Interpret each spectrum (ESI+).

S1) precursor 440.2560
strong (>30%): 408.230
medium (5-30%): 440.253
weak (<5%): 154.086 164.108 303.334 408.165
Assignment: Formula only (level 4): C23H38NO5P, [M+H]+. Eluted at 8.8 min.
Peaks:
- 408.230 C22H35NO4P+ (CH4O lost)
- 440.253 C23H39NO5P+ precursor

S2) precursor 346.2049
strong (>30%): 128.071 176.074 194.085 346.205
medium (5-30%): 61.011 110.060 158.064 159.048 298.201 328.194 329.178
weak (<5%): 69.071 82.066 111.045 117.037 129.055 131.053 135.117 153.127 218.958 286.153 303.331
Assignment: Best ion formula, uncertain: C17H32NO4S+. Eluted at 9.1 min.
Peaks:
- 61.011 C2H5S+
- 82.066 C5H8N+
- 110.060 C6H8NO+
- 111.045 C6H7O2+
- 128.071 C6H10NO2+
- 135.117 C10H15+
- 158.064 C7H12NOS+
- 159.048 C7H11O2S+
- 176.074 C7H14NO2S+
- 194.085 C7H16NO3S+
- 298.201 C16H28NO4+ (CH4S lost)
- 346.205 C17H32NO4S+ precursor

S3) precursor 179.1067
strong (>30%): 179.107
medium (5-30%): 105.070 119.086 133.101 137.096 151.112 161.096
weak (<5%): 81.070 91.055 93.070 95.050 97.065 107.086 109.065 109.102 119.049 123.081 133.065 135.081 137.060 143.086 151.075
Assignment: The ion is C11H15O2+. Eluted at 9.2 min.
Peaks:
- 81.070 C6H9+ (C5H6O2 lost)
- 91.055 C7H7+ (C4H8O2 lost)
- 93.070 C7H9+ (C4H6O2 lost)
- 95.050 C6H7O+ (C5H8O lost)
- 97.065 C6H9O+ (C5H6O lost)
- 105.070 C8H9+ (C3H6O2 lost)
- 107.086 C8H11+ (C3H4O2 lost)
- 109.065 C7H9O+ (C4H6O lost)
- 109.102 C8H13+ (C3H2O2 lost)
- 119.049 C8H7O+ (C3H8O lost)
- 119.086 C9H11+ (C2H4O2 lost)
- 123.081 C8H11O+ (C3H4O lost)
- 133.065 C9H9O+ (C2H6O lost)
- 133.101 C10H13+ (CH2O2 lost)
- 135.081 C9H11O+ (C2H4O lost)
- 137.060 C8H9O2+ (C3H6 lost)
- 137.096 C9H13O+ (C2H2O lost)
- 143.086 C11H11+ (2 H2O lost)
- 151.075 C9H11O2+ (C2H4 lost)
- 151.112 C10H15O+ (CO lost)
- 161.096 C11H13O+ (H2O lost)
- 179.107 C11H15O2+ precursor

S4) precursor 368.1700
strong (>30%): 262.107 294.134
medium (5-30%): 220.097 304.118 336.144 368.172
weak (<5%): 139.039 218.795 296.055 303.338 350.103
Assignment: The ion is C18H26NO7+. Eluted at 8.8 min.
Peaks:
- 220.097 C12H14NO3+
- 262.107 C14H16NO4+
- 294.134 C15H20NO5+ (C3H6O2 lost)
- 304.118 C16H18NO5+ (C2H8O2 lost)
- 368.172 C18H26NO7+ precursor

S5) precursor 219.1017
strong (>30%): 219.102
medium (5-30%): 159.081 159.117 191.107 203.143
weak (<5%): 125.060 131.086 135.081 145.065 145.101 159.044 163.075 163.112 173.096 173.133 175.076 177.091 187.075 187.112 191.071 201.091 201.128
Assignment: The ion is C13H15O3+. Eluted at 9.0 min.
Peaks:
- 125.060 C7H9O2+ (C6H6O lost)
- 131.086 C10H11+ (C3H4O3 lost)
- 135.081 C9H11O+ (C4H4O2 lost)
- 145.065 C10H9O+ (C3H6O2 lost)
- 145.101 C11H13+ (C2H2O3 lost)
- 159.044 C10H7O2+ (C3H8O lost)
- 159.081 C11H11O+ (C2H4O2 lost)
- 163.075 C10H11O2+ (C3H4O lost)
- 163.112 C11H15O+ (C2O2 lost)
- 173.096 C12H13O+ (CH2O2 lost)
- 175.076 C11H11O2+ (C2H4O lost)
- 177.091 C11H13O2+ (C2H2O lost)
- 187.075 C12H11O2+ (CH4O lost)
- 191.071 C11H11O3+ (C2H4 lost)
- 191.107 C12H15O2+ (CO lost)
- 201.091 C13H13O2+ (H2O lost)
- 219.102 C13H15O3+ precursor

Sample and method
Listed for the study as a whole: Synechococcus, environmental samples
MS platform: Orbitrap QExactive HF
Preparation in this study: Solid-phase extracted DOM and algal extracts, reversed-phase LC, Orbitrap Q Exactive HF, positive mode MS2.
Material: mixture of algal extract and marine DOM
Study: DOM Interlab-LCMS 2021 - lab15
